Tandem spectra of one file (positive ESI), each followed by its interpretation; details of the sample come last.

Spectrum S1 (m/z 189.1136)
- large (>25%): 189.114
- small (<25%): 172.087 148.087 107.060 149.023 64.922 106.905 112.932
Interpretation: Ion formula C10H13N4+; adduct and structure open. It comes off at 510 s.
Assigned peaks: m/z 107.060 C6H7N2+ (loss of C4H6N2); m/z 148.087 C8H10N3+ (loss of C2H3N); m/z 172.087 C10H10N3+ (loss of NH3); m/z 189.114 C10H13N4+ (precursor)

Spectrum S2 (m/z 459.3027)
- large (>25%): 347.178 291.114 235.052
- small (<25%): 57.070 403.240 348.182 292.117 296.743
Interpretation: C28H44O3P+; most likely C28H43O3P as [M+H]+. No structure assigned. It comes off at 548 s.
Possible structures for C28H43O3P [M+H]+ (probability): bis(2,4-ditert-butylphenyl) hydrogen phosphite, CC(C)(C)c1ccc(OP(O)Oc2ccc(C(C)(C)C)cc2C(C)(C)C)c(C(C)(C)C)c1 (0.49); bis(3,5-ditert-butylphenyl) hydrogen phosphite, CC(C)(C)c1cc(OP(O)Oc2cc(C(C)(C)C)cc(C(C)(C)C)c2)cc(C(C)(C)C)c1 (0.03); bis(3,4-ditert-butylphenyl) hydrogen phosphite, CC(C)(C)c1ccc(OP(O)Oc2ccc(C(C)(C)C)c(C(C)(C)C)c2)cc1C(C)(C)C (0.03); other (0.45)
Assigned peaks: m/z 57.070 C4H9+; m/z 235.052 C12H12O3P+; m/z 291.114 C16H20O3P+; m/z 347.178 C20H28O3P+; m/z 403.240 C24H36O3P+ (loss of C4H8)

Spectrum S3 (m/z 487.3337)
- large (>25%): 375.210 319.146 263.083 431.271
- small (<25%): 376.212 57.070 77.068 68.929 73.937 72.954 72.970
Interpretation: C30H48O3P+; most likely C30H47O3P as [M+H]+. No structure assigned. Class: Benzene and substituted derivatives. It comes off at 553 s.
Possible structures for C30H47O3P [M+H]+ (probability): CCP(=O)(Oc1ccc(C(C)(C)C)cc1C(C)(C)C)Oc1ccc(C(C)(C)C)cc1C(C)(C)C (in silico) (0.08); bis(2,4-ditert-butyl-6-methylphenyl) hydrogen phosphite, Cc1cc(C(C)(C)C)cc(C(C)(C)C)c1OP(O)Oc1c(C)cc(C(C)(C)C)cc1C(C)(C)C (0.06); bis(2,4-ditert-butylphenyl) ethyl phosphite, CCOP(Oc1ccc(C(C)(C)C)cc1C(C)(C)C)Oc1ccc(C(C)(C)C)cc1C(C)(C)C (0.04); bis(2,6-ditert-butyl-4-methylphenyl) hydrogen phosphite, Cc1cc(C(C)(C)C)c(OP(O)Oc2c(C(C)(C)C)cc(C)cc2C(C)(C)C)c(C(C)(C)C)c1 (0.04); other (0.78)
Assigned peaks: m/z 57.070 C4H9+; m/z 263.083 C14H16O3P+; m/z 319.146 C18H24O3P+; m/z 375.210 C22H32O3P+; m/z 431.271 C26H40O3P+ (loss of C4H8)

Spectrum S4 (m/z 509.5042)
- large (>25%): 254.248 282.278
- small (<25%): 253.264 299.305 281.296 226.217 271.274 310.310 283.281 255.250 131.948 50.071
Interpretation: C32H65N2O2+; most likely C32H64N2O2 as [M+H]+. No structure assigned. It comes off at 614 s.
Possible structures for C32H64N2O2 [M+H]+ (probability): N-[2-(tetradecanoylamino)ethyl]hexadecanamide, CCCCCCCCCCCCCCCC(=O)NCCNC(=O)CCCCCCCCCCCCC (0.50); other (0.50)
Assigned peaks: m/z 226.217 C14H28NO+; m/z 253.264 C16H33N2+; m/z 254.248 C16H32NO+; m/z 271.274 C16H35N2O+; m/z 281.296 C18H37N2+; m/z 282.278 C18H36NO+; m/z 299.305 C18H39N2O+; m/z 310.310 C20H40NO+

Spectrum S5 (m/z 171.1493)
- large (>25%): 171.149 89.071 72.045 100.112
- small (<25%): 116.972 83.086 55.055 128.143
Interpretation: C9H19N2O+; most likely C9H18N2O as [M+H]+. No structure assigned. It comes off at 559 s.
Assigned peaks: m/z 55.055 C4H7+; m/z 72.045 C3H6NO+ (loss of C6H13N); m/z 83.086 C6H11+ (loss of C3H8N2O); m/z 89.071 C3H9N2O+ (loss of C6H10); m/z 100.112 C6H14N+ (loss of C3H5NO); m/z 128.143 C8H18N+ (loss of HNCO); m/z 171.149 C9H19N2O+ (precursor)

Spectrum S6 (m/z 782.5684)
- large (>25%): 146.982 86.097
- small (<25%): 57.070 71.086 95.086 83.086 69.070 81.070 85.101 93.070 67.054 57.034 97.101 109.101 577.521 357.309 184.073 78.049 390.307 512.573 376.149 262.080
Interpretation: [M+Na]+ of PC 34:1, C42H82NO8P. It comes off at 547 s.
Assigned peaks: m/z 57.070 C4H9+; m/z 69.070 C5H9+; m/z 71.086 C5H11+; m/z 81.070 C6H9+; m/z 83.086 C6H11+; m/z 85.101 C6H13+; m/z 86.097 C5H12N+; m/z 95.086 C7H11+; m/z 146.982 C2H5NaO4P+

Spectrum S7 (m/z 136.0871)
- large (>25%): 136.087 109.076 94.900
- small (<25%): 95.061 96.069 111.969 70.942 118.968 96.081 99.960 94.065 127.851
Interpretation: Ion formula C7H10N3+; adduct and structure open. It comes off at 484 s.
Assigned peaks: m/z 94.065 C6H8N+ (loss of CH2N2); m/z 95.061 C5H7N2+ (loss of C2H3N); m/z 96.081 C6H10N+ (loss of CN2); m/z 109.076 C6H9N2+ (loss of HCN); m/z 136.087 C7H10N3+ (precursor)

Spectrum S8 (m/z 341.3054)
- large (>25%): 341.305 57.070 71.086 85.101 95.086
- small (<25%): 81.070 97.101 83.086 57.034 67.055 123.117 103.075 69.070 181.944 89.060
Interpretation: Ion formula C21H41O3+; adduct and structure open. It comes off at 504 s.
Assigned peaks: m/z 57.034 C3H5O+; m/z 57.070 C4H9+; m/z 67.055 C5H7+; m/z 69.070 C5H9+; m/z 71.086 C5H11+; m/z 81.070 C6H9+; m/z 83.086 C6H11+; m/z 85.101 C6H13+; m/z 95.086 C7H11+; m/z 97.101 C7H13+; m/z 103.075 C5H11O2+; m/z 123.117 C9H15+; m/z 341.305 C21H41O3+ (precursor)

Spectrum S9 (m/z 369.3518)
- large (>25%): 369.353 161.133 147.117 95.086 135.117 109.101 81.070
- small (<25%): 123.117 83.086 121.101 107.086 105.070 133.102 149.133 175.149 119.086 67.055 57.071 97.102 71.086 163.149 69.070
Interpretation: Ion formula C27H45+; adduct and structure open. Class: Steroids and steroid derivatives. It comes off at 601 s.
Assigned peaks: m/z 57.071 C4H9+; m/z 67.055 C5H7+; m/z 69.070 C5H9+; m/z 71.086 C5H11+; m/z 81.070 C6H9+; m/z 83.086 C6H11+; m/z 95.086 C7H11+; m/z 97.102 C7H13+; m/z 105.070 C8H9+; m/z 107.086 C8H11+; m/z 109.101 C8H13+; m/z 119.086 C9H11+; m/z 121.101 C9H13+; m/z 123.117 C9H15+; m/z 133.102 C10H13+; m/z 135.117 C10H15+; m/z 147.117 C11H15+; m/z 149.133 C11H17+; m/z 161.133 C12H17+; m/z 163.149 C12H19+; m/z 175.149 C13H19+; m/z 369.353 C27H45+ (precursor)

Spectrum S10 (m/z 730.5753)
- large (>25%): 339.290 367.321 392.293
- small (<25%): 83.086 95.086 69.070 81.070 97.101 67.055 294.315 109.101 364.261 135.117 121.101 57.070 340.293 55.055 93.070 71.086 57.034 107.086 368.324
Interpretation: Ion formula C41H81NO7P+; adduct and structure open. It comes off at 531 s.
Assigned peaks: m/z 55.055 C4H7+; m/z 57.034 C3H5O+; m/z 57.070 C4H9+; m/z 67.055 C5H7+; m/z 69.070 C5H9+; m/z 71.086 C5H11+; m/z 81.070 C6H9+; m/z 83.086 C6H11+; m/z 93.070 C7H9+; m/z 95.086 C7H11+; m/z 97.101 C7H13+; m/z 107.086 C8H11+; m/z 109.101 C8H13+; m/z 121.101 C9H13+; m/z 135.117 C10H15+; m/z 294.315 C20H40N+; m/z 339.290 C21H39O3+; m/z 364.261 C18H39NO4P+; m/z 367.321 C23H43O3+; m/z 392.293 C20H43NO4P+

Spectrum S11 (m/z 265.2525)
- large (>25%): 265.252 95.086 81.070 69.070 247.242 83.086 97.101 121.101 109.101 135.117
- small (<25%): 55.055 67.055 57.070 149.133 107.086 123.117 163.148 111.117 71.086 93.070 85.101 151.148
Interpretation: [M+H-H2O]+ of FA 18:1, C18H34O2; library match, given at the level the spectrum supports. Double-bond position and branching are not determined. It comes off at 502 s.
Assigned peaks: m/z 55.055 C4H7+; m/z 57.070 C4H9+; m/z 67.055 C5H7+; m/z 69.070 C5H9+; m/z 71.086 C5H11+; m/z 81.070 C6H9+; m/z 83.086 C6H11+; m/z 85.101 C6H13+; m/z 93.070 C7H9+; m/z 95.086 C7H11+; m/z 97.101 C7H13+; m/z 107.086 C8H11+; m/z 109.101 C8H13+; m/z 111.117 C8H15+; m/z 121.101 C9H13+; m/z 123.117 C9H15+; m/z 135.117 C10H15+; m/z 149.133 C11H17+; m/z 151.148 C11H19+; m/z 163.148 C12H19+; m/z 247.242 C18H31+ (loss of H2O); m/z 265.252 C18H33O+ (precursor)

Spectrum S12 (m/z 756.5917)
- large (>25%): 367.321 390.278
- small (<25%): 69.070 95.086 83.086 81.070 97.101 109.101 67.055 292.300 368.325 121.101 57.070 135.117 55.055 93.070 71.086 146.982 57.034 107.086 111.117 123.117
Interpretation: C43H83NO7P+; most likely C43H82NO7P as [M+H]+. No structure assigned. Class: Glycerophospholipids. It comes off at 556 s.
Assigned peaks: m/z 55.055 C4H7+; m/z 57.034 C3H5O+; m/z 57.070 C4H9+; m/z 67.055 C5H7+; m/z 69.070 C5H9+; m/z 71.086 C5H11+; m/z 81.070 C6H9+; m/z 83.086 C6H11+; m/z 93.070 C7H9+; m/z 95.086 C7H11+; m/z 97.101 C7H13+; m/z 107.086 C8H11+; m/z 109.101 C8H13+; m/z 111.117 C8H15+; m/z 121.101 C9H13+; m/z 123.117 C9H15+; m/z 135.117 C10H15+; m/z 292.300 C20H38N+; m/z 367.321 C23H43O3+; m/z 390.278 C20H41NO4P+

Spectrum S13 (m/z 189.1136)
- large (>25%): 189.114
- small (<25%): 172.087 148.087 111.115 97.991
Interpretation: Ion formula C10H13N4+; adduct and structure open. It comes off at 480 s.
Assigned peaks: m/z 148.087 C8H10N3+ (loss of C2H3N); m/z 172.087 C10H10N3+ (loss of NH3); m/z 189.114 C10H13N4+ (precursor)

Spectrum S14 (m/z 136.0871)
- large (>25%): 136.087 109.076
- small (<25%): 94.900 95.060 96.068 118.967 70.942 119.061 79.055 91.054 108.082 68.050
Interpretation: Ion formula C7H10N3+; adduct and structure open. It comes off at 515 s.
Assigned peaks: m/z 68.050 C4H6N+ (loss of C3H4N2); m/z 79.055 C6H7+ (loss of CH3N3); m/z 95.060 C5H7N2+ (loss of C2H3N); m/z 109.076 C6H9N2+ (loss of HCN); m/z 119.061 C7H7N2+ (loss of NH3); m/z 136.087 C7H10N3+ (precursor)

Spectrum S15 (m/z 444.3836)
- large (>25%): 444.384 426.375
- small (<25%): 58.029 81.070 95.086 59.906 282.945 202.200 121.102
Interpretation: Ion formula C29H50NO2+; adduct and structure open. It comes off at 599 s.
Assigned peaks: m/z 58.029 C2H4NO+; m/z 81.070 C6H9+; m/z 95.086 C7H11+; m/z 121.102 C9H13+; m/z 426.375 C29H48NO+ (loss of H2O); m/z 444.384 C29H50NO2+ (precursor)

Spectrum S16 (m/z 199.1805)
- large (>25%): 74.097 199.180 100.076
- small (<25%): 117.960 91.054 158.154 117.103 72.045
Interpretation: C11H23N2O+; most likely C11H22N2O as [M+H]+. No structure assigned. It comes off at 550 s.
Possible structures for C11H22N2O [M+H]+ (probability): 3-cyclohexyl-1,1-diethylurea, CCN(CC)C(=O)NC1CCCCC1 (0.35); other (0.65)
Assigned peaks: m/z 74.097 C4H12N+; m/z 91.054 C7H7+; m/z 100.076 C5H10NO+ (loss of C6H13N); m/z 199.180 C11H23N2O+ (precursor)

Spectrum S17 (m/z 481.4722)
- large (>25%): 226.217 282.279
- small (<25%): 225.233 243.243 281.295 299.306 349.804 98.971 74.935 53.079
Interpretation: C30H61N2O2+; most likely C30H60N2O2 as [M+H]+. No structure assigned. It comes off at 579 s.
Possible structures for C30H60N2O2 [M+H]+ (probability): CCCCCCCCCCCCCCCC(=O)NCCNC(=O)CCCCCCCCCCC (in silico) (0.18); other (0.82)
Assigned peaks: m/z 225.233 C14H29N2+; m/z 226.217 C14H28NO+; m/z 243.243 C14H31N2O+; m/z 281.295 C18H37N2+; m/z 282.279 C18H36NO+; m/z 299.306 C18H39N2O+

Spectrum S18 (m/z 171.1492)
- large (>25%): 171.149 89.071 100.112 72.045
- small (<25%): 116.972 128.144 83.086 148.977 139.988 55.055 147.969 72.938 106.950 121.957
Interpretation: C9H19N2O+; most likely C9H18N2O as [M+H]+. No structure assigned. It comes off at 529 s.
Assigned peaks: m/z 72.045 C3H6NO+ (loss of C6H13N); m/z 83.086 C6H11+ (loss of C3H8N2O); m/z 89.071 C3H9N2O+ (loss of C6H10); m/z 100.112 C6H14N+ (loss of C3H5NO); m/z 128.144 C8H18N+ (loss of HNCO); m/z 171.149 C9H19N2O+ (precursor)

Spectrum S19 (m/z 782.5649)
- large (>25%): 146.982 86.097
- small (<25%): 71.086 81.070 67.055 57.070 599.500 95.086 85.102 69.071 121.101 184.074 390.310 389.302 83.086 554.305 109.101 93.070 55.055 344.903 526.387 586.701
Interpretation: Tentative composition C42H82NNaO8P+. Class: Glycerophospholipids. It comes off at 517 s.
Assigned peaks: m/z 57.070 C4H9+; m/z 67.055 C5H7+; m/z 69.071 C5H9+; m/z 71.086 C5H11+; m/z 81.070 C6H9+; m/z 85.102 C6H13+; m/z 86.097 C5H12N+; m/z 95.086 C7H11+; m/z 121.101 C9H13+; m/z 146.982 C2H5NaO4P+; m/z 599.500 C37H68NaO4+

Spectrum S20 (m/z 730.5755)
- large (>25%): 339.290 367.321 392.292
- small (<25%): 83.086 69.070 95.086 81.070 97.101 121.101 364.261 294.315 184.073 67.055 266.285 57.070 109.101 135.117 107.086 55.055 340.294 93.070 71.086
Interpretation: Ion formula C41H81NO7P+; adduct and structure open. It comes off at 501 s.
Assigned peaks: m/z 55.055 C4H7+; m/z 57.070 C4H9+; m/z 67.055 C5H7+; m/z 69.070 C5H9+; m/z 71.086 C5H11+; m/z 81.070 C6H9+; m/z 83.086 C6H11+; m/z 93.070 C7H9+; m/z 95.086 C7H11+; m/z 97.101 C7H13+; m/z 107.086 C8H11+; m/z 109.101 C8H13+; m/z 121.101 C9H13+; m/z 135.117 C10H15+; m/z 184.073 C5H15NO4P+; m/z 266.285 C18H36N+; m/z 294.315 C20H40N+; m/z 339.290 C21H39O3+; m/z 364.261 C18H39NO4P+; m/z 367.321 C23H43O3+; m/z 392.292 C20H43NO4P+

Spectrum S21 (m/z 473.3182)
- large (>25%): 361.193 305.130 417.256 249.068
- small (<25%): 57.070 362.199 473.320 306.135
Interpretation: C29H46O3P+; most likely C29H45O3P as [M+H]+. No structure assigned. It comes off at 541 s.
Possible structures for C29H45O3P [M+H]+ (probability): CC(C)(C)c1ccc(OP(C)(=O)Oc2ccc(C(C)(C)C)cc2C(C)(C)C)c(C(C)(C)C)c1 (0.25); bis(2,4-ditert-butylphenyl) methyl phosphite, COP(Oc1ccc(C(C)(C)C)cc1C(C)(C)C)Oc1ccc(C(C)(C)C)cc1C(C)(C)C (0.14); Cc1cc(C(C)(C)C)c(OP(O)Oc2ccc(C(C)(C)C)cc2C(C)(C)C)c(C(C)(C)C)c1 (0.11); other (0.50)
Assigned peaks: m/z 57.070 C4H9+; m/z 249.068 C13H14O3P+; m/z 305.130 C17H22O3P+; m/z 361.193 C21H30O3P+; m/z 417.256 C25H38O3P+ (loss of C4H8); m/z 473.320 C29H46O3P+ (precursor)

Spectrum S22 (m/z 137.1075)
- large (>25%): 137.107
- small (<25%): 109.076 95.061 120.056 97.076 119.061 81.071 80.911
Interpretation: C8H13N2+; most likely C8H12N2 as [M+H]+. No structure assigned. It comes off at 564 s.
Possible structures for C8H12N2 [M+H]+ (probability): 2-Methyl-5-propylpyrazine, CCCc1cnc(C)cn1 (0.06); 2-Methyl-3-propylpyrazine, CCCc1nccnc1C (0.05); 3-methyl-4,5,6,7-tetrahydro-2H-indazole, Cc1[nH]nc2c1CCCC2 (0.04); other (0.85)
Assigned peaks: m/z 81.071 C6H9+ (loss of C2H4N2); m/z 95.061 C5H7N2+ (loss of C3H6); m/z 97.076 C5H9N2+ (loss of C3H4); m/z 109.076 C6H9N2+ (loss of C2H4); m/z 137.107 C8H13N2+ (precursor)

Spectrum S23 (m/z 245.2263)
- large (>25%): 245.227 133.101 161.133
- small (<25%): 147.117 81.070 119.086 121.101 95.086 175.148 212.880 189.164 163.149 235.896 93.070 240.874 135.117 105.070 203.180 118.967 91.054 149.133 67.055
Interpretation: Ion formula C18H29+; adduct and structure open. It comes off at 472 s.
Possible structures for C18H30O [M+H-H2O]+ (probability): octadeca-7,9,12,15-tetraen-6-ol, CCC=CCC=CCC=CC=CC(O)CCCCC (0.44); octadeca-3,6,10,12-tetraen-9-ol, CCC=CCC=CCC(O)C=CC=CCCCCC (0.06); octadeca-4,6,9,12-tetraen-3-ol, CCCCCC=CCC=CCC=CC=CC(O)CC (0.04); other (0.46)
Assigned peaks: m/z 67.055 C5H7+; m/z 81.070 C6H9+; m/z 91.054 C7H7+; m/z 93.070 C7H9+; m/z 95.086 C7H11+; m/z 105.070 C8H9+; m/z 119.086 C9H11+; m/z 121.101 C9H13+; m/z 133.101 C10H13+; m/z 135.117 C10H15+; m/z 147.117 C11H15+ (loss of C7H14); m/z 149.133 C11H17+ (loss of C7H12); m/z 161.133 C12H17+ (loss of C6H12); m/z 163.149 C12H19+ (loss of C6H10); m/z 175.148 C13H19+ (loss of C5H10); m/z 189.164 C14H21+ (loss of C4H8); m/z 203.180 C15H23+ (loss of C3H6); m/z 245.227 C18H29+ (precursor)

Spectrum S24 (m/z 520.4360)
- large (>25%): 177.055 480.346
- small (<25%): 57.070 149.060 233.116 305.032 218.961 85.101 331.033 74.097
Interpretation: C32H58NO4+; most likely C32H54O4 as [M+NH4]+. No structure assigned. Class: Cinnamic acids and derivatives. It comes off at 602 s.
Possible structures for C32H54O4 [M+NH4]+ (probability): Docosyl trans-ferulate, CCCCCCCCCCCCCCCCCCCCCCOC(=O)C=Cc1ccc(O)c(OC)c1 (0.09); CCCCCCCCCCCCCCCCCCOC(=O)C=Cc1ccc(OCC(C)C)c(OC)c1 (in silico) (0.03); other (0.88)
Assigned peaks: m/z 57.070 C4H9+; m/z 149.060 C9H9O2+; m/z 177.055 C10H9O3+

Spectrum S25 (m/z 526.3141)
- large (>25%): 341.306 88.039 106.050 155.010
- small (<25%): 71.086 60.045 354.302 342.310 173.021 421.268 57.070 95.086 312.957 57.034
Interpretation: [M+H]+ of C24H48NO9P. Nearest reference: LPS 18:0; the fit is partial. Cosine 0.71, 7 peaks. It comes off at 479 s.
Assigned peaks: m/z 95.086 C7H11+; m/z 106.050 C3H8NO3+; m/z 155.010 C3H8O5P+; m/z 173.021 C3H10O6P+; m/z 341.306 C21H41O3+; m/z 354.302 C21H40NO3+

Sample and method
Organism: Mus musculus
Mass spectrometer: Q Exactive
Preparation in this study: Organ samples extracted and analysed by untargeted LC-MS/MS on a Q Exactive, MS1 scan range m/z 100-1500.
Sex: female
Title: ABX 3D Mouse Plates 22-28
Repository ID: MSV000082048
